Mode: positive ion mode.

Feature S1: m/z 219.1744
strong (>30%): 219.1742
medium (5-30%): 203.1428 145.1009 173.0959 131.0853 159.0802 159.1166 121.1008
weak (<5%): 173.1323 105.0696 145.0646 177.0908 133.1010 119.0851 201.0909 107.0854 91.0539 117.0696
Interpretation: Composition C15H23O+; not identified further. Estimated probability 1.00. RT 943 s.
Annotated peaks: 91.0539 C7H7+; 105.0696 C8H9+; 107.0854 C8H11+; 117.0696 C9H9+; 119.0851 C9H11+; 121.1008 C9H13+ (C6H10O lost); 131.0853 C10H11+ (C5H12O lost); 133.1010 C10H13+ (C5H10O lost); 145.1009 C11H13+ (C4H10O lost); 159.1166 C12H15+ (C3H8O lost); 173.1323 C13H17+ (C2H6O lost); 203.1428 C14H19O+ (CH4 lost); 219.1742 precursor

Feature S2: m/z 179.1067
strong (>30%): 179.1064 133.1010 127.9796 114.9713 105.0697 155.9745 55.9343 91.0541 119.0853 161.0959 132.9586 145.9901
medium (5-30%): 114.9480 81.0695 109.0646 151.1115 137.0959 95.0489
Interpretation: Composition C11H15O2+; not identified further. Estimated probability 1.00. RT 946 s.
Annotated peaks: 81.0695 C6H9+ (C5H6O2 lost); 91.0541 C7H7+ (C4H8O2 lost); 95.0489 C6H7O+ (C5H8O lost); 105.0697 C8H9+ (C3H6O2 lost); 109.0646 C7H9O+ (C4H6O lost); 119.0853 C9H11+ (C2H4O2 lost); 133.1010 C10H13+ (CH2O2 lost); 137.0959 C9H13O+ (C2H2O lost); 151.1115 C10H15O+ (CO lost); 161.0959 C11H13O+ (H2O lost); 179.1064 precursor

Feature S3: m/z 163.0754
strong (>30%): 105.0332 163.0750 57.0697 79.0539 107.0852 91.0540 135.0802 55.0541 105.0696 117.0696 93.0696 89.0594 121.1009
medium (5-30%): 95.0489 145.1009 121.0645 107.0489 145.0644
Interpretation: Composition C10H11O2+; not identified further. Estimated probability 1.00. RT 958 s.
Annotated peaks: 55.0541 C4H7+; 79.0539 C6H7+ (C4H4O2 lost); 91.0540 C7H7+ (C3H4O2 lost); 93.0696 C7H9+ (C3H2O2 lost); 95.0489 C6H7O+ (C4H4O lost); 105.0332 C7H5O+ (C3H6O lost); 105.0696 C8H9+ (C2H2O2 lost); 107.0489 C7H7O+ (C3H4O lost); 107.0852 C8H11+ (C2O2 lost); 117.0696 C9H9+ (CH2O2 lost); 121.0645 C8H9O+ (C2H2O lost); 135.0802 C9H11O+ (CO lost); 145.0644 C10H9O+ (H2O lost); 163.0750 precursor

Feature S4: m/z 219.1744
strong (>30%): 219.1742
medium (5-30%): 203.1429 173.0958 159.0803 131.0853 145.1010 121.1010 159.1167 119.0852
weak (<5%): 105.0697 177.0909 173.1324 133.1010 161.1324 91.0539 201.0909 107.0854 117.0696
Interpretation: Composition C15H23O+; not identified further. Estimated probability 1.00. RT 906 s.
Annotated peaks: 91.0539 C7H7+; 105.0697 C8H9+; 107.0854 C8H11+; 117.0696 C9H9+; 119.0852 C9H11+; 121.1010 C9H13+ (C6H10O lost); 131.0853 C10H11+ (C5H12O lost); 133.1010 C10H13+ (C5H10O lost); 145.1010 C11H13+ (C4H10O lost); 159.1167 C12H15+ (C3H8O lost); 161.1324 C12H17+ (C3H6O lost); 173.1324 C13H17+ (C2H6O lost); 203.1429 C14H19O+ (CH4 lost); 219.1742 precursor

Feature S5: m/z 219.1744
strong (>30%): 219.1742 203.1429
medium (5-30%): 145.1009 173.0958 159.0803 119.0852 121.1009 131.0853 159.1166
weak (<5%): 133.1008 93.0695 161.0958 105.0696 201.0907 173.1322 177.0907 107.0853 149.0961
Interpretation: Composition C15H23O+; not identified further. Estimated probability 1.00. RT 949 s.
Annotated peaks: 93.0695 C7H9+; 105.0696 C8H9+; 107.0853 C8H11+; 119.0852 C9H11+; 121.1009 C9H13+ (C6H10O lost); 131.0853 C10H11+ (C5H12O lost); 133.1008 C10H13+ (C5H10O lost); 145.1009 C11H13+ (C4H10O lost); 149.0961 C10H13O+ (C5H10 lost); 159.1166 C12H15+ (C3H8O lost); 161.0958 C11H13O+ (C4H10 lost); 173.1322 C13H17+ (C2H6O lost); 203.1429 C14H19O+ (CH4 lost); 219.1742 precursor

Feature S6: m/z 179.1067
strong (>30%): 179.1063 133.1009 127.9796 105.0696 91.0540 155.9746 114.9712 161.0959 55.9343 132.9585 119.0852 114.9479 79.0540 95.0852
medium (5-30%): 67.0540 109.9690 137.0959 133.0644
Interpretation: Composition C11H15O2+; not identified further. Estimated probability 1.00. RT 966 s.
Annotated peaks: 67.0540 C5H7+; 79.0540 C6H7+; 91.0540 C7H7+ (C4H8O2 lost); 95.0852 C7H11+ (C4H4O2 lost); 105.0696 C8H9+ (C3H6O2 lost); 119.0852 C9H11+ (C2H4O2 lost); 133.0644 C9H9O+ (C2H6O lost); 133.1009 C10H13+ (CH2O2 lost); 137.0959 C9H13O+ (C2H2O lost); 161.0959 C11H13O+ (H2O lost); 179.1063 precursor

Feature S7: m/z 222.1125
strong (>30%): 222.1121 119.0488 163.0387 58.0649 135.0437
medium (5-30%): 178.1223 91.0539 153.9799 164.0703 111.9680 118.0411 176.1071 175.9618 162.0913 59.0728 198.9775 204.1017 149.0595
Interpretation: Composition C12H16NO3+; not identified further. Estimated probability 1.00. RT 945 s.
Annotated peaks: 58.0649 C3H8N+; 91.0539 C7H7+; 118.0411 C8H6O+•; 119.0488 C8H7O+; 135.0437 C8H7O2+ (C4H9NO lost); 149.0595 C9H9O2+ (C3H7NO lost); 162.0913 C10H12NO+ (C2H4O2 lost); 163.0387 C9H7O3+ (C3H9N lost); 164.0703 C9H10NO2+ (C3H6O lost); 176.1071 C11H14NO+ (CH2O2 lost); 178.1223 C11H16NO+ (CO2 lost); 204.1017 C12H14NO2+ (H2O lost); 222.1121 precursor

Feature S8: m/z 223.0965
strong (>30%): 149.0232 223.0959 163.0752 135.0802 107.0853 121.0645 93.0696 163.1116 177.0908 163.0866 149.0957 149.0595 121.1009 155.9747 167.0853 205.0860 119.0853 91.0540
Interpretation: C12H15O4+; most likely C12H14O4 as [M+H]+. No structure assigned. Estimated probability 0.90. RT 917 s.
Annotated peaks: 91.0540 C7H7+; 93.0696 C7H9+; 107.0853 C8H11+; 119.0853 C9H11+; 121.0645 C8H9O+; 121.1009 C9H13+; 135.0802 C9H11O+ (C3H4O3 lost); 149.0232 C8H5O3+ (C4H10O lost); 149.0595 C9H9O2+ (C3H6O2 lost); 149.0957 C10H13O+ (C2H2O3 lost); 163.0752 C10H11O2+ (C2H4O2 lost); 177.0908 C11H13O2+ (CH2O2 lost); 205.0860 C12H13O3+ (H2O lost); 223.0959 precursor

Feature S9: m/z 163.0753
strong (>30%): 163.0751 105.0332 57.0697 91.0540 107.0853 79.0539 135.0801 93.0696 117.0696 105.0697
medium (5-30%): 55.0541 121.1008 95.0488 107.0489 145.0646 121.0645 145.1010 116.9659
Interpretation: Composition C10H11O2+; not identified further. Estimated probability 1.00. RT 914 s.
Annotated peaks: 55.0541 C4H7+; 79.0539 C6H7+ (C4H4O2 lost); 91.0540 C7H7+ (C3H4O2 lost); 93.0696 C7H9+ (C3H2O2 lost); 95.0488 C6H7O+ (C4H4O lost); 105.0332 C7H5O+ (C3H6O lost); 105.0697 C8H9+ (C2H2O2 lost); 107.0489 C7H7O+ (C3H4O lost); 107.0853 C8H11+ (C2O2 lost); 117.0696 C9H9+ (CH2O2 lost); 121.0645 C8H9O+ (C2H2O lost); 135.0801 C9H11O+ (CO lost); 145.0646 C10H9O+ (H2O lost); 163.0751 precursor

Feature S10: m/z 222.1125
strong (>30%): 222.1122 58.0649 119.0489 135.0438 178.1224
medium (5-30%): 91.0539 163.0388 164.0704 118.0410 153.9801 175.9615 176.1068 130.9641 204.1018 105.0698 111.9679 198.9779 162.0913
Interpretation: Composition C12H16NO3+; not identified further. Estimated probability 1.00. RT 905 s.
Annotated peaks: 58.0649 C3H8N+; 91.0539 C7H7+; 105.0698 C8H9+; 118.0410 C8H6O+•; 119.0489 C8H7O+; 135.0438 C8H7O2+ (C4H9NO lost); 162.0913 C10H12NO+ (C2H4O2 lost); 163.0388 C9H7O3+ (C3H9N lost); 164.0704 C9H10NO2+ (C3H6O lost); 176.1068 C11H14NO+ (CH2O2 lost); 178.1224 C11H16NO+ (CO2 lost); 204.1018 C12H14NO2+ (H2O lost); 222.1122 precursor

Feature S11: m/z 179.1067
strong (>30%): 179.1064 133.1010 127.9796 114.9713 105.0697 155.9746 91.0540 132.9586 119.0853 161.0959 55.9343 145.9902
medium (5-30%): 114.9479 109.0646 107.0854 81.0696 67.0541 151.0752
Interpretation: Composition C11H15O2+; not identified further. Estimated probability 1.00. RT 926 s.
Annotated peaks: 67.0541 C5H7+; 81.0696 C6H9+ (C5H6O2 lost); 91.0540 C7H7+ (C4H8O2 lost); 105.0697 C8H9+ (C3H6O2 lost); 107.0854 C8H11+ (C3H4O2 lost); 109.0646 C7H9O+ (C4H6O lost); 119.0853 C9H11+ (C2H4O2 lost); 133.1010 C10H13+ (CH2O2 lost); 151.0752 C9H11O2+ (C2H4 lost); 161.0959 C11H13O+ (H2O lost); 179.1064 precursor

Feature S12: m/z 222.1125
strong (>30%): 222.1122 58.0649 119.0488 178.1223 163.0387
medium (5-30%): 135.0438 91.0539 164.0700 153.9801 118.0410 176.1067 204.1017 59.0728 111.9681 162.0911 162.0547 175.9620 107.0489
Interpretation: Composition C12H16NO3+; not identified further. Estimated probability 1.00. RT 952 s.
Annotated peaks: 58.0649 C3H8N+; 91.0539 C7H7+; 107.0489 C7H7O+; 118.0410 C8H6O+•; 119.0488 C8H7O+; 135.0438 C8H7O2+ (C4H9NO lost); 162.0547 C9H8NO2+ (C3H8O lost); 162.0911 C10H12NO+ (C2H4O2 lost); 163.0387 C9H7O3+ (C3H9N lost); 164.0700 C9H10NO2+ (C3H6O lost); 176.1067 C11H14NO+ (CH2O2 lost); 178.1223 C11H16NO+ (CO2 lost); 204.1017 C12H14NO2+ (H2O lost); 222.1122 precursor

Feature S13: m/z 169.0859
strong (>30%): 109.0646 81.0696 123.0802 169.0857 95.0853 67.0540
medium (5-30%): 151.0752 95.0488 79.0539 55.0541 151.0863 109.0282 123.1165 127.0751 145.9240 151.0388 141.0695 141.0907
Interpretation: Composition C9H13O3+; not identified further. Estimated probability 1.00. RT 919 s.
Annotated peaks: 55.0541 C4H7+; 67.0540 C5H7+; 79.0539 C6H7+ (C3H6O3 lost); 81.0696 C6H9+ (C3H4O3 lost); 95.0488 C6H7O+ (C3H6O2 lost); 95.0853 C7H11+ (C2H2O3 lost); 109.0282 C6H5O2+ (C3H8O lost); 109.0646 C7H9O+ (C2H4O2 lost); 123.0802 C8H11O+ (CH2O2 lost); 127.0751 C7H11O2+ (C2H2O lost); 141.0907 C8H13O2+ (CO lost); 151.0752 C9H11O2+ (H2O lost); 169.0857 precursor
Structure candidates for C9H12O3 [M+H]+, most likely first: 9% 3-methyl-2-(3-oxobutyl)-2H-furan-5-one, CC(=O)CCC1OC(=O)C=C1C; 4% Epoxyoxophorone, CC1(C)CC(=O)C2OC2(C)C1=O; 3% 2-(3-oxobutyl)cyclopentane-1,3-dione, CC(=O)CCC1C(=O)CCC1=O; 3% CC(=O)CCC1=C(C)COC1=O (in silico); 81% other

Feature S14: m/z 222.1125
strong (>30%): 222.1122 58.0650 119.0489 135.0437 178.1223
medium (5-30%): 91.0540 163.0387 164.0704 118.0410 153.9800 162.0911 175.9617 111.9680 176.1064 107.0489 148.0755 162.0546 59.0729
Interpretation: Composition C12H16NO3+; not identified further. Estimated probability 1.00. RT 911 s.
Annotated peaks: 58.0650 C3H8N+; 91.0540 C7H7+; 107.0489 C7H7O+; 118.0410 C8H6O+•; 119.0489 C8H7O+; 135.0437 C8H7O2+ (C4H9NO lost); 148.0755 C9H10NO+ (C3H6O2 lost); 162.0546 C9H8NO2+ (C3H8O lost); 162.0911 C10H12NO+ (C2H4O2 lost); 163.0387 C9H7O3+ (C3H9N lost); 164.0704 C9H10NO2+ (C3H6O lost); 176.1064 C11H14NO+ (CH2O2 lost); 178.1223 C11H16NO+ (CO2 lost); 222.1122 precursor

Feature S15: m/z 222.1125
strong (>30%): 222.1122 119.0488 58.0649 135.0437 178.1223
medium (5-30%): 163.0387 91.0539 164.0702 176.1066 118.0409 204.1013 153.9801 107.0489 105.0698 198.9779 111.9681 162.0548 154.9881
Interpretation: Composition C12H16NO3+; not identified further. Estimated probability 1.00. RT 959 s.
Annotated peaks: 58.0649 C3H8N+; 91.0539 C7H7+; 105.0698 C8H9+; 107.0489 C7H7O+; 118.0409 C8H6O+•; 119.0488 C8H7O+; 135.0437 C8H7O2+ (C4H9NO lost); 162.0548 C9H8NO2+ (C3H8O lost); 163.0387 C9H7O3+ (C3H9N lost); 164.0702 C9H10NO2+ (C3H6O lost); 176.1066 C11H14NO+ (CH2O2 lost); 178.1223 C11H16NO+ (CO2 lost); 204.1013 C12H14NO2+ (H2O lost); 222.1122 precursor

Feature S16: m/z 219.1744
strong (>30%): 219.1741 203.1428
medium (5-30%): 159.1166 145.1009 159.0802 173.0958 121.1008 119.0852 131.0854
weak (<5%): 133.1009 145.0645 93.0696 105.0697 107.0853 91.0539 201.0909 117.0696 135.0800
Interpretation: Composition C15H23O+; not identified further. Estimated probability 1.00. RT 962 s.
Annotated peaks: 91.0539 C7H7+; 93.0696 C7H9+; 105.0697 C8H9+; 107.0853 C8H11+; 117.0696 C9H9+; 119.0852 C9H11+; 121.1008 C9H13+ (C6H10O lost); 131.0854 C10H11+ (C5H12O lost); 133.1009 C10H13+ (C5H10O lost); 135.0800 C9H11O+ (C6H12 lost); 145.1009 C11H13+ (C4H10O lost); 159.1166 C12H15+ (C3H8O lost); 203.1428 C14H19O+ (CH4 lost); 219.1741 precursor

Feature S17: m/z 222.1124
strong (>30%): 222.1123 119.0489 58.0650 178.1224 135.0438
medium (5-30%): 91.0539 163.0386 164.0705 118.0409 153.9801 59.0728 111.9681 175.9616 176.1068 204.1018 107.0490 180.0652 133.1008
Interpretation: Composition C12H16NO3+; not identified further. Estimated probability 1.00. RT 918 s.
Annotated peaks: 58.0650 C3H8N+; 91.0539 C7H7+; 107.0490 C7H7O+; 118.0409 C8H6O+•; 119.0489 C8H7O+; 133.1008 C10H13+ (C2H3NO3 lost); 135.0438 C8H7O2+ (C4H9NO lost); 163.0386 C9H7O3+ (C3H9N lost); 164.0705 C9H10NO2+ (C3H6O lost); 176.1068 C11H14NO+ (CH2O2 lost); 178.1224 C11H16NO+ (CO2 lost); 180.0652 C9H10NO3+ (C3H6 lost); 204.1018 C12H14NO2+ (H2O lost); 222.1123 precursor

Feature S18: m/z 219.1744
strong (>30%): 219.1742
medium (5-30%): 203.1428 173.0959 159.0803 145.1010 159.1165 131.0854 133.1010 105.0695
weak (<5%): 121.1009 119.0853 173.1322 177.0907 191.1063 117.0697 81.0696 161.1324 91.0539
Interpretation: Composition C15H23O+; not identified further. Estimated probability 1.00. RT 936 s.
Annotated peaks: 81.0696 C6H9+; 91.0539 C7H7+; 105.0695 C8H9+; 117.0697 C9H9+; 119.0853 C9H11+; 121.1009 C9H13+ (C6H10O lost); 131.0854 C10H11+ (C5H12O lost); 133.1010 C10H13+ (C5H10O lost); 145.1010 C11H13+ (C4H10O lost); 159.1165 C12H15+ (C3H8O lost); 161.1324 C12H17+ (C3H6O lost); 173.1322 C13H17+ (C2H6O lost); 203.1428 C14H19O+ (CH4 lost); 219.1742 precursor

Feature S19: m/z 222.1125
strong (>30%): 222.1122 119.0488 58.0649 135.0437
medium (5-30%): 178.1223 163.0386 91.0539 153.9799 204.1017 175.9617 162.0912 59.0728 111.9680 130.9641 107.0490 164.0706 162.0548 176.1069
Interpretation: Composition C12H16NO3+; not identified further. Estimated probability 1.00. RT 939 s.
Annotated peaks: 58.0649 C3H8N+; 91.0539 C7H7+; 107.0490 C7H7O+; 119.0488 C8H7O+; 135.0437 C8H7O2+ (C4H9NO lost); 162.0548 C9H8NO2+ (C3H8O lost); 162.0912 C10H12NO+ (C2H4O2 lost); 163.0386 C9H7O3+ (C3H9N lost); 164.0706 C9H10NO2+ (C3H6O lost); 176.1069 C11H14NO+ (CH2O2 lost); 178.1223 C11H16NO+ (CO2 lost); 204.1017 C12H14NO2+ (H2O lost); 222.1122 precursor

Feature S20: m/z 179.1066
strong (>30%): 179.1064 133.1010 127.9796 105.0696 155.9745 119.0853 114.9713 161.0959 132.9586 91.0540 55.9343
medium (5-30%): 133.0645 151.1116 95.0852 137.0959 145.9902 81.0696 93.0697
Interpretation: Composition C11H15O2+; not identified further. Estimated probability 1.00. RT 918 s.
Annotated peaks: 81.0696 C6H9+ (C5H6O2 lost); 91.0540 C7H7+ (C4H8O2 lost); 93.0697 C7H9+ (C4H6O2 lost); 95.0852 C7H11+ (C4H4O2 lost); 105.0696 C8H9+ (C3H6O2 lost); 119.0853 C9H11+ (C2H4O2 lost); 133.0645 C9H9O+ (C2H6O lost); 133.1010 C10H13+ (CH2O2 lost); 137.0959 C9H13O+ (C2H2O lost); 151.1116 C10H15O+ (CO lost); 161.0959 C11H13O+ (H2O lost); 179.1064 precursor

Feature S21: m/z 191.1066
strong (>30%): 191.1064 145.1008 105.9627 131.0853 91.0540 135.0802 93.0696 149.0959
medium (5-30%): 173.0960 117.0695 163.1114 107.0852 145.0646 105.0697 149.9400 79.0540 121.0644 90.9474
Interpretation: Composition C12H15O2+; not identified further. Estimated probability 1.00. RT 953 s.
Annotated peaks: 79.0540 C6H7+; 91.0540 C7H7+; 93.0696 C7H9+ (C5H6O2 lost); 105.0697 C8H9+ (C4H6O2 lost); 107.0852 C8H11+ (C4H4O2 lost); 117.0695 C9H9+ (C3H6O2 lost); 121.0644 C8H9O+ (C4H6O lost); 131.0853 C10H11+ (C2H4O2 lost); 135.0802 C9H11O+ (C3H4O lost); 145.0646 C10H9O+ (C2H6O lost); 145.1008 C11H13+ (CH2O2 lost); 149.0959 C10H13O+ (C2H2O lost); 163.1114 C11H15O+ (CO lost); 173.0960 C12H13O+ (H2O lost); 191.1064 precursor

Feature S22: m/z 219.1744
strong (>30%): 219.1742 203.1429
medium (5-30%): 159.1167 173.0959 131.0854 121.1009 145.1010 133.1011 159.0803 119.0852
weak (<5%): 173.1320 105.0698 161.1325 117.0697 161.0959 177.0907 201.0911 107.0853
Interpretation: Composition C15H23O+; not identified further. Estimated probability 1.00. RT 956 s.
Annotated peaks: 105.0698 C8H9+; 107.0853 C8H11+; 117.0697 C9H9+; 119.0852 C9H11+; 121.1009 C9H13+ (C6H10O lost); 131.0854 C10H11+ (C5H12O lost); 133.1011 C10H13+ (C5H10O lost); 145.1010 C11H13+ (C4H10O lost); 159.1167 C12H15+ (C3H8O lost); 161.0959 C11H13O+ (C4H10 lost); 161.1325 C12H17+ (C3H6O lost); 173.1320 C13H17+ (C2H6O lost); 203.1429 C14H19O+ (CH4 lost); 219.1742 precursor

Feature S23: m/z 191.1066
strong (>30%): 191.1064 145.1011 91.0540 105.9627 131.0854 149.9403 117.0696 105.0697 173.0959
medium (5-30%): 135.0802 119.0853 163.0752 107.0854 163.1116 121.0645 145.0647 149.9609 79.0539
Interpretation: Composition C12H15O2+; not identified further. Estimated probability 1.00. RT 915 s.
Annotated peaks: 79.0539 C6H7+; 91.0540 C7H7+; 105.0697 C8H9+ (C4H6O2 lost); 107.0854 C8H11+ (C4H4O2 lost); 117.0696 C9H9+ (C3H6O2 lost); 119.0853 C9H11+ (C3H4O2 lost); 121.0645 C8H9O+ (C4H6O lost); 131.0854 C10H11+ (C2H4O2 lost); 135.0802 C9H11O+ (C3H4O lost); 145.0647 C10H9O+ (C2H6O lost); 145.1011 C11H13+ (CH2O2 lost); 163.0752 C10H11O2+ (C2H4 lost); 163.1116 C11H15O+ (CO lost); 173.0959 C12H13O+ (H2O lost); 191.1064 precursor

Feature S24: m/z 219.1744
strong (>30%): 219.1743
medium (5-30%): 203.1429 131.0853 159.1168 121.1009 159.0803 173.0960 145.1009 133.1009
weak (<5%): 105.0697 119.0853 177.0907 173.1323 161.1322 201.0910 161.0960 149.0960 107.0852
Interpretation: Composition C15H23O+; not identified further. Estimated probability 1.00. RT 921 s.
Annotated peaks: 105.0697 C8H9+; 107.0852 C8H11+; 119.0853 C9H11+; 121.1009 C9H13+ (C6H10O lost); 131.0853 C10H11+ (C5H12O lost); 133.1009 C10H13+ (C5H10O lost); 145.1009 C11H13+ (C4H10O lost); 149.0960 C10H13O+ (C5H10 lost); 159.1168 C12H15+ (C3H8O lost); 161.0960 C11H13O+ (C4H10 lost); 161.1322 C12H17+ (C3H6O lost); 173.1323 C13H17+ (C2H6O lost); 203.1429 C14H19O+ (CH4 lost); 219.1743 precursor

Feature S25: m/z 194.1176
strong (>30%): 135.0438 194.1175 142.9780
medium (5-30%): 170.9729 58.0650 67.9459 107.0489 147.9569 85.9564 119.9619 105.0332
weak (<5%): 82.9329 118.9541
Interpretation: Composition C11H16NO2+; not identified further. Estimated probability 0.99. RT 967 s.
Annotated peaks: 58.0650 C3H8N+; 105.0332 C7H5O+ (C4H11NO lost); 107.0489 C7H7O+ (C4H9NO lost); 135.0438 C8H7O2+ (C3H9N lost); 194.1175 precursor
Structure candidates, most likely first: 6% 4-[2-(methylamino)propyl]benzoic acid, CNC(C)Cc1ccc(C(=O)O)cc1 as [M+H]+; 6% 3,4-Methylenedioxy-N-methylamphetamine (MDMA), CNC(C)Cc1ccc2c(c1)OCO2 as [M+H]+; 5% (4-carboxyphenyl)methyl-trimethylazanium, C[N+](C)(C)Cc1ccc(C(=O)O)cc1 as [M]+; 83% other

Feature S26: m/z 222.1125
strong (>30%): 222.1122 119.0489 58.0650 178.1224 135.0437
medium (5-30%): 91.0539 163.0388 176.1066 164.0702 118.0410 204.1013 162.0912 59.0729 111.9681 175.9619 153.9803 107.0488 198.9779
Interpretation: Composition C12H16NO3+; not identified further. Estimated probability 1.00. RT 966 s.
Annotated peaks: 58.0650 C3H8N+; 91.0539 C7H7+; 107.0488 C7H7O+; 118.0410 C8H6O+•; 119.0489 C8H7O+; 135.0437 C8H7O2+ (C4H9NO lost); 162.0912 C10H12NO+ (C2H4O2 lost); 163.0388 C9H7O3+ (C3H9N lost); 164.0702 C9H10NO2+ (C3H6O lost); 176.1066 C11H14NO+ (CH2O2 lost); 178.1224 C11H16NO+ (CO2 lost); 204.1013 C12H14NO2+ (H2O lost); 222.1122 precursor

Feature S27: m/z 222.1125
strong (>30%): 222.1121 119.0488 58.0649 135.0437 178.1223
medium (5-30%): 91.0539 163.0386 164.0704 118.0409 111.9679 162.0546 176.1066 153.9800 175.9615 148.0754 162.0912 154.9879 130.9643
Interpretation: Composition C12H16NO3+; not identified further. Estimated probability 1.00. RT 932 s.
Annotated peaks: 58.0649 C3H8N+; 91.0539 C7H7+; 118.0409 C8H6O+•; 119.0488 C8H7O+; 135.0437 C8H7O2+ (C4H9NO lost); 148.0754 C9H10NO+ (C3H6O2 lost); 162.0546 C9H8NO2+ (C3H8O lost); 162.0912 C10H12NO+ (C2H4O2 lost); 163.0386 C9H7O3+ (C3H9N lost); 164.0704 C9H10NO2+ (C3H6O lost); 176.1066 C11H14NO+ (CH2O2 lost); 178.1223 C11H16NO+ (CO2 lost); 222.1121 precursor

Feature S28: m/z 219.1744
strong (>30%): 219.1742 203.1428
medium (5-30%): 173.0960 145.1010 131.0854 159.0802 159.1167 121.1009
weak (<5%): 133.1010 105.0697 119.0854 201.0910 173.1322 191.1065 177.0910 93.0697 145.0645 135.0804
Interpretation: Composition C15H23O+; not identified further. Estimated probability 1.00. RT 914 s.
Annotated peaks: 93.0697 C7H9+; 105.0697 C8H9+; 119.0854 C9H11+; 121.1009 C9H13+ (C6H10O lost); 131.0854 C10H11+ (C5H12O lost); 133.1010 C10H13+ (C5H10O lost); 135.0804 C9H11O+ (C6H12 lost); 145.1010 C11H13+ (C4H10O lost); 159.1167 C12H15+ (C3H8O lost); 173.1322 C13H17+ (C2H6O lost); 203.1428 C14H19O+ (CH4 lost); 219.1742 precursor

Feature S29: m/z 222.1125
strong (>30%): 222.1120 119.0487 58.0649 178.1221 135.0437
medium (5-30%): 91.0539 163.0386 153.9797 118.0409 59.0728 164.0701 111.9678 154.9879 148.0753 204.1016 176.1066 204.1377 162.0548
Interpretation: Composition C12H16NO3+; not identified further. Estimated probability 1.00. RT 925 s.
Annotated peaks: 58.0649 C3H8N+; 91.0539 C7H7+; 118.0409 C8H6O+•; 119.0487 C8H7O+; 135.0437 C8H7O2+ (C4H9NO lost); 148.0753 C9H10NO+ (C3H6O2 lost); 162.0548 C9H8NO2+ (C3H8O lost); 163.0386 C9H7O3+ (C3H9N lost); 164.0701 C9H10NO2+ (C3H6O lost); 176.1066 C11H14NO+ (CH2O2 lost); 178.1221 C11H16NO+ (CO2 lost); 204.1016 C12H14NO2+ (H2O lost); 222.1120 precursor

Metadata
Instrument: Orbitrap Fusion Lumos
Preparation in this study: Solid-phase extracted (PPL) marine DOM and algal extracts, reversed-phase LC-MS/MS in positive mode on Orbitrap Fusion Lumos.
Sample metadata: material: algal extract mixed with marine dissolved organic matter; method: positive mode, MS2, Orbitrap Fusion Lumos
Study: DOM LCMS-Interlab Study 2021 Lab5, version 2
MassIVE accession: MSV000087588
